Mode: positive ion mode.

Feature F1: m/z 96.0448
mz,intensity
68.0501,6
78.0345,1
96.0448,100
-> Composition C5H6NO+; not identified further. Possibly formed in the source. Confidence 1.00. Elutes at 0.5 min. CE 57.
Peaks: 68.0501 C4H6N+; 78.0345 C5H4N+; 96.0448 precursor

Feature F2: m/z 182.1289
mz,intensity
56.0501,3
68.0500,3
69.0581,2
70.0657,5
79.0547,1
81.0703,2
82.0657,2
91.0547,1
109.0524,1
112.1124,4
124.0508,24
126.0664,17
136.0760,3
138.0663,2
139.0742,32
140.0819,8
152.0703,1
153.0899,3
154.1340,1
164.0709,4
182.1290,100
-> C9H16N3O+; most likely C9H15N3O as [M+H]+. No structure assigned. Confidence 0.88. Elutes at 0.7 min. CE 57.
Peaks: 56.0501 C3H6N+; 68.0500 C4H6N+; 70.0657 C4H8N+; 81.0703 C6H9+; 82.0657 C5H8N+; 112.1124 C7H14N+; 124.0508 C5H6N3O+; 126.0664 C5H8N3O+; 136.0760 C8H10NO+; 138.0663 C6H8N3O+; 139.0742 C6H9N3O+•; 140.0819 C6H10N3O+; 182.1290 precursor

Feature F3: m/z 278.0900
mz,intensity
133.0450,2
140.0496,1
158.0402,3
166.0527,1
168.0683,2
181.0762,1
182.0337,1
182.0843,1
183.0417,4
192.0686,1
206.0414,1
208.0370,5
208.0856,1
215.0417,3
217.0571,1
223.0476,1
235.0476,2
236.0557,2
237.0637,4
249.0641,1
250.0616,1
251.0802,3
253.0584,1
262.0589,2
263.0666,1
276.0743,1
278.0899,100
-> Composition C14H11F3N3+; not identified further. Confidence 0.91. Elutes at 0.7 min. CE 57.
Peaks: 133.0450 C9H6F+; 140.0496 C10H6N+; 158.0402 C10H5FN+; 166.0527 C11H6N2+•; 168.0683 C11H8N2+•; 181.0762 C12H9N2+; 182.0337 C10H5F3+•; 182.0843 C12H10N2+•; 183.0417 C10H6F3+; 192.0686 C13H8N2+•; 208.0370 C11H5F3N+; 215.0417 C12H5F2N2+; 217.0571 C12H7F2N2+; 223.0476 C11H6F3N2+; 235.0476 C12H6F3N2+; 236.0557 C12H7F3N2+•; 237.0637 C12H8F3N2+; 249.0641 C13H8F3N2+; 251.0802 C13H10F3N2+; 262.0589 C13H7F3N3+; 263.0666 C13H8F3N3+•; 278.0899 precursor

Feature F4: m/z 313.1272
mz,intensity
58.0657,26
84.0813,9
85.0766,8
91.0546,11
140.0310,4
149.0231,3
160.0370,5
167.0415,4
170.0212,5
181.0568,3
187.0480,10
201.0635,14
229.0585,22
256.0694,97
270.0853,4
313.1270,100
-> C14H16F3N4O+; most likely C14H15F3N4O as [M+H]+. No structure assigned. Likely class: Diazinanes. Confidence 0.97. Elutes at 1.2 min. CE 57.
Peaks: 58.0657 C3H8N+; 84.0813 C5H10N+; 85.0766 C4H9N2+; 91.0546 C7H7+; 140.0310 C7H4F2N+; 160.0370 C7H5F3N+; 170.0212 C8H3F3N+; 187.0480 C8H6F3N2+; 201.0635 C9H8F3N2+; 229.0585 C10H8F3N2O+; 256.0694 C11H9F3N3O+; 313.1270 precursor
Candidates for C14H15F3N4O [M+H]+, with the chance of each: 15% CN1CCN(c2nc3ccc(C(F)(F)F)cc3[nH]c2=O)CC1; 10% CN1CCN(c2nc3cc(C(F)(F)F)ccc3[nH]c2=O)CC1; 75% something else

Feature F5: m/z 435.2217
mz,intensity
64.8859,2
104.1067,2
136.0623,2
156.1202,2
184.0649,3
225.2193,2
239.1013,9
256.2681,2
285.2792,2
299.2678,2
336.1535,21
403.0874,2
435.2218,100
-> C19H32N4NaO6+; most likely C19H32N4O6 as [M+Na]+. No structure assigned. Likely class: Polypeptides. This ion alone may not settle the call. Confidence 0.93. Elutes at 1.4 min. CE 57.
Peaks: 104.1067 C5H14NO+; 239.1013 C9H16N2NaO4+; 336.1535 C14H23N3NaO5+; 435.2218 precursor

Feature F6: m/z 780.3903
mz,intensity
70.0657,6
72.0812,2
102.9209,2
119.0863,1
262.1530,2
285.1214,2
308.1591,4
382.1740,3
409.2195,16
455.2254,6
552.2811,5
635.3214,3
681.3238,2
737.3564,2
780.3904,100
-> C37H55N7NaO10+; most likely C37H55N7O10 as [M+Na]+. No structure assigned. Confidence 0.92. Elutes at 2.5 min. CE 57.
Peaks: 70.0657 C4H8N+; 72.0812 C4H10N+; 119.0863 C9H11+; 262.1530 C12H21N3NaO2+; 285.1214 C14H18N2NaO3+; 308.1591 C13H23N3NaO4+; 681.3238 C32H46N6NaO9+; 780.3904 precursor

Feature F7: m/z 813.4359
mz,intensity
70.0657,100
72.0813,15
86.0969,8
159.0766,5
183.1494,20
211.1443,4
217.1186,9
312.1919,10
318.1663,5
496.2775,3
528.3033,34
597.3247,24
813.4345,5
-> C36H61N8O13+; most likely C36H60N8O13 as [M+H]+. No structure assigned. Likely class: Polypeptides. Confidence 0.94. Elutes at 2.7 min. CE 57.
Peaks: 70.0657 C4H8N+; 72.0813 C4H10N+; 86.0969 C5H12N+; 159.0766 C6H11N2O3+; 183.1494 C10H19N2O+; 217.1186 C9H17N2O4+; 312.1919 C15H26N3O4+; 318.1663 C13H24N3O6+; 813.4345 precursor

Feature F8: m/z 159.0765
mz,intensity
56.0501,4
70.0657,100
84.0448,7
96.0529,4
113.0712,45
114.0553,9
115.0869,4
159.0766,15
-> Composition C6H11N2O3+; not identified further. Likely class: Carboxylic acids and derivatives. Confidence 1.00. Elutes at 2.8 min. CE 57.
Peaks: 70.0657 C4H8N+; 84.0448 C4H6NO+; 113.0712 C5H9N2O+; 114.0553 C5H8NO2+; 159.0766 precursor

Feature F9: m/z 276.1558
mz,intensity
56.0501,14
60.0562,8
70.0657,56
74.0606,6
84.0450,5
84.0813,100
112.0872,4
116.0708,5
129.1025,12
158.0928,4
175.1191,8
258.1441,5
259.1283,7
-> C11H22N3O5+; most likely C11H21N3O5 as [M+H]+. No structure assigned. Likely class: Carboxylic acids and derivatives. Confidence 0.99. Elutes at 3.0 min. CE 57.
Peaks: 56.0501 C3H6N+; 70.0657 C4H8N+; 74.0606 C3H8NO+; 84.0450 C4H6NO+; 84.0813 C5H10N+; 112.0872 C5H10N3+; 116.0708 C5H10NO2+; 129.1025 C6H13N2O+
Candidates for C11H21N3O5 [M+H]+, with the chance of each: 47% lysylglutamic acid, NCCCCC(N)C(=O)NC(CCC(=O)O)C(=O)O; 17% gamma-Glutamyllysine, NCCCCC(NC(=O)CCC(N)C(=O)O)C(=O)O; 6% H-Glu-Lys-OH, NCCCCC(NC(=O)C(N)CCC(=O)O)C(=O)O; 30% something else

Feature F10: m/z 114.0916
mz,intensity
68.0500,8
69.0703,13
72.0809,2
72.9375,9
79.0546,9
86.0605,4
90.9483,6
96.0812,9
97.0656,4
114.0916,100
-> Composition C6H12NO+; not identified further. Confidence 1.00. Elutes at 3.6 min. CE 57.
Peaks: 68.0500 C4H6N+; 69.0703 C5H9+; 72.0809 C4H10N+; 79.0546 C6H7+; 86.0605 C4H8NO+; 96.0812 C6H10N+; 97.0656 C6H9O+; 114.0916 precursor

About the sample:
Instrument: Thermo Q Exactive HF hybrid Orbitrap
Preparation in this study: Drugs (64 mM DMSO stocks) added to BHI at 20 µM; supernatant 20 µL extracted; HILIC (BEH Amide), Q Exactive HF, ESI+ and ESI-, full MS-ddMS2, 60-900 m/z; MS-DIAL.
Treatment: CGS12066Bdimaleate
Run type: medium control
Medium: Brain Heart Infusion
Material: bacterial growth medium
Dose: 20 µM
Data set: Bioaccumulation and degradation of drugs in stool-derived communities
